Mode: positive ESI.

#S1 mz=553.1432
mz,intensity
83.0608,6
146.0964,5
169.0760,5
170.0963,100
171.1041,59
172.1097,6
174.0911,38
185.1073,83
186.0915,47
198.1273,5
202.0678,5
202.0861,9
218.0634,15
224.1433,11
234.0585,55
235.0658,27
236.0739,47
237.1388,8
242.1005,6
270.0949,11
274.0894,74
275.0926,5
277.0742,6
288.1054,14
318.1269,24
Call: Unknown. Retention 25.7 min.

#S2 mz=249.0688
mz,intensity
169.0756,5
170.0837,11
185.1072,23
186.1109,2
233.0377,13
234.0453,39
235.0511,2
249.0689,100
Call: Likely formula C12H12N2O2S ([M+H]+, ion C12H13N2O2S+). (p = 0.95). Retention 25.4 min.
Annotated peaks: 249.0689 = C12H13N2O2S+ precursor | 233.0377 = C11H9N2O2S+ loss of CH4 | 185.1072 = C12H13N2+ loss of O2S | 169.0756 = C11H9N2+ loss of CH4O2S

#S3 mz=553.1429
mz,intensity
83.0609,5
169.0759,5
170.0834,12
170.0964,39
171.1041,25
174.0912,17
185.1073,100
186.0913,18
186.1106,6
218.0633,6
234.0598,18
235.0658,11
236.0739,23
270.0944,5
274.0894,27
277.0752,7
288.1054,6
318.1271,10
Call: Unknown. Retention 25.6 min.

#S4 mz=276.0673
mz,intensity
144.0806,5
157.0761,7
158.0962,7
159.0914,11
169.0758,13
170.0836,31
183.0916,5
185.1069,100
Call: Unknown. Retention 25.4 min.

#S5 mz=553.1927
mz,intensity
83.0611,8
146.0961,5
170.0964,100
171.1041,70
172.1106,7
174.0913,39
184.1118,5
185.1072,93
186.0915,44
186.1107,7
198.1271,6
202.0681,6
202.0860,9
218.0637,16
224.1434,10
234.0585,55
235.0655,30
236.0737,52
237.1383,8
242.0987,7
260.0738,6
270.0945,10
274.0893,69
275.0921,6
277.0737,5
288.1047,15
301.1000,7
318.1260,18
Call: Likely formula C28H32N4O4S2 ([M+H]+, ion C28H33N4O4S2+). (p = 0.90). Retention 25.7 min.
Annotated peaks: 235.0655 = C10H11N4OS+ | 234.0585 = C12H12NO2S+ | 218.0637 = C12H12NOS+ | 202.0860 = C12H12NO2+ | 198.1271 = C14H16N+ | 186.0915 = C12H12NO+ | 185.1072 = C12H13N2+ | 184.1118 = C13H14N+ | 170.0964 = C12H12N+ | 146.0961 = C10H12N+ | 83.0611 = C4H7N2+

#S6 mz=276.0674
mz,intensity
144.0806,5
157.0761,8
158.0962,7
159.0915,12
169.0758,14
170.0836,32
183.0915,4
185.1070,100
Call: Not annotated. Retention 25.5 min.

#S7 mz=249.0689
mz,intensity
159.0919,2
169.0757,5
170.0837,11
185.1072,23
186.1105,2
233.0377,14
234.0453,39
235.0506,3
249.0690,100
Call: Likely formula C12H12N2O2S ([M+H]+, ion C12H13N2O2S+). (p = 0.95). Retention 25.4 min.
Annotated peaks: 249.0690 = C12H13N2O2S+ precursor | 233.0377 = C11H9N2O2S+ loss of CH4 | 185.1072 = C12H13N2+ loss of O2S | 169.0757 = C11H9N2+ loss of CH4O2S | 159.0919 = C10H11N2+ loss of C2H2O2S

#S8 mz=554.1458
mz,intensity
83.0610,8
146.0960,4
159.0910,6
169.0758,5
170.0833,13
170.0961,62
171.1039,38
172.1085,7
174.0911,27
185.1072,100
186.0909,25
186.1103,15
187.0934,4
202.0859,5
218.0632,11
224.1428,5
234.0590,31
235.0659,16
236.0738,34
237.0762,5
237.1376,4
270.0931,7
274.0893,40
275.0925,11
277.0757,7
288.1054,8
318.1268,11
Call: No confident match or formula. Retention 25.6 min.

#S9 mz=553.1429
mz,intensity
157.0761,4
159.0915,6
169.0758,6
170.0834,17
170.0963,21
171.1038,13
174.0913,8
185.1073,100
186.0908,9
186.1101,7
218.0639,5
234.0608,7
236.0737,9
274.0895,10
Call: Not annotated. Retention 25.6 min.

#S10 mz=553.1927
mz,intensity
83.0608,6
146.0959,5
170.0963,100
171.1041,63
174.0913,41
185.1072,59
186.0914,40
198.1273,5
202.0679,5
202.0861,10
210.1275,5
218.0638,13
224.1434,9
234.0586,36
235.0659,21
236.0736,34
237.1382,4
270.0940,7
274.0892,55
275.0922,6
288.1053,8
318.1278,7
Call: Likely formula C28H32N4O4S2 ([M+H]+, ion C28H33N4O4S2+). (p = 0.90). Retention 25.8 min.
Annotated peaks: 235.0659 = C10H11N4OS+ | 234.0586 = C12H12NO2S+ | 218.0638 = C12H12NOS+ | 202.0861 = C12H12NO2+ | 198.1273 = C14H16N+ | 186.0914 = C12H12NO+ | 185.1072 = C12H13N2+ | 170.0963 = C12H12N+ | 146.0959 = C10H12N+ | 83.0608 = C4H7N2+

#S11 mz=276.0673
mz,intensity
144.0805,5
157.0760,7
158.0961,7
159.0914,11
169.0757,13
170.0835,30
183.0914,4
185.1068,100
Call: No annotation. Retention 25.5 min.

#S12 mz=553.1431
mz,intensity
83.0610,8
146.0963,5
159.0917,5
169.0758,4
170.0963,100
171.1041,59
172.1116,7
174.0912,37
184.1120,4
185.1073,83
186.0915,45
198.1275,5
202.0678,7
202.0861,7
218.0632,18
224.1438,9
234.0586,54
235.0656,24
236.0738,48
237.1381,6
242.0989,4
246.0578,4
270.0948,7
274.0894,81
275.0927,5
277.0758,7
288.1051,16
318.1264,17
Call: No confident match or formula. Retention 25.7 min.

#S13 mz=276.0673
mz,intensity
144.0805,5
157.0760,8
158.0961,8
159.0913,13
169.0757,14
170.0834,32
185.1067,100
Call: No annotation. Retention 25.6 min.

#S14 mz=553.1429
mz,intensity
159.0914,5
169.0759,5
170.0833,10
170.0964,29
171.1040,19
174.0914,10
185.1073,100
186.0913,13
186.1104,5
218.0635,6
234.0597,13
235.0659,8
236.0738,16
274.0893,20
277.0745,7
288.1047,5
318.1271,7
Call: Unknown. Retention 25.6 min.

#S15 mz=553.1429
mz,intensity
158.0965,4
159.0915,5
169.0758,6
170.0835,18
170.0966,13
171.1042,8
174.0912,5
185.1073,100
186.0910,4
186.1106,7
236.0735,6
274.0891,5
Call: No annotation. Retention 25.5 min.

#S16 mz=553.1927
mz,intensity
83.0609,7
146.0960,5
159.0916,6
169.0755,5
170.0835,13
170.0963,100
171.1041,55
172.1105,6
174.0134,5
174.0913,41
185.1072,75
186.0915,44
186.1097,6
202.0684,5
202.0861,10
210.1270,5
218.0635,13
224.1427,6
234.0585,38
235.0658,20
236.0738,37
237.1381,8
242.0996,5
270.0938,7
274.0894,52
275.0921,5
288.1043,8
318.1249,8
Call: Likely formula C28H32N4O4S2 ([M+H]+, ion C28H33N4O4S2+). (p = 0.90). Retention 25.8 min.
Annotated peaks: 235.0658 = C10H11N4OS+ | 234.0585 = C12H12NO2S+ | 218.0635 = C12H12NOS+ | 202.0861 = C12H12NO2+ | 202.0684 = C12H12NS+ | 186.0915 = C12H12NO+ | 185.1072 = C12H13N2+ | 170.0963 = C12H12N+ | 170.0835 = C8H12NO3+ | 159.0916 = C10H11N2+ | 146.0960 = C10H12N+ | 83.0609 = C4H7N2+

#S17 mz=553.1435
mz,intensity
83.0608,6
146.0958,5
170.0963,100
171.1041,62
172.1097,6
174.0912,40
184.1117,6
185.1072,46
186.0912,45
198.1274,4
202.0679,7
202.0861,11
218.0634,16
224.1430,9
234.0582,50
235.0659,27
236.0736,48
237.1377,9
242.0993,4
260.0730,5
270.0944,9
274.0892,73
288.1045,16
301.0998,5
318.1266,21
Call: Unknown. Retention 25.8 min.

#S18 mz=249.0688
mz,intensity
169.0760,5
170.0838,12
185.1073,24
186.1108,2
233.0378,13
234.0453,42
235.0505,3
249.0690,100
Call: Likely formula C12H12N2O2S ([M+H]+, ion C12H13N2O2S+). (p = 0.95). Retention 25.4 min.
Annotated peaks: 249.0690 = C12H13N2O2S+ precursor | 233.0378 = C11H9N2O2S+ loss of CH4 | 185.1073 = C12H13N2+ loss of O2S | 169.0760 = C11H9N2+ loss of CH4O2S

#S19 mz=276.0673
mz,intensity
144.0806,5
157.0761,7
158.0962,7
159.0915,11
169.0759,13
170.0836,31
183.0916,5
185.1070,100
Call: Unassigned. Retention 25.4 min.

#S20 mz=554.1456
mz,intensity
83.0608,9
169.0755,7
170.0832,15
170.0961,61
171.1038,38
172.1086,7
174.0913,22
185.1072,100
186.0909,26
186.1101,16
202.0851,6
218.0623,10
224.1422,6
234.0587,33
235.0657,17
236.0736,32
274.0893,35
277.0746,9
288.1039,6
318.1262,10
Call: Unassigned. Retention 25.6 min.

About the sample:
Source given for the study: environmental samples
Study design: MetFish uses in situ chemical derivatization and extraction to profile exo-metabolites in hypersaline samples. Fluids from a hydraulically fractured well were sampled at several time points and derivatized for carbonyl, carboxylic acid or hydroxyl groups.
Sample metadata: method: carbonyl derivatization
Dataset: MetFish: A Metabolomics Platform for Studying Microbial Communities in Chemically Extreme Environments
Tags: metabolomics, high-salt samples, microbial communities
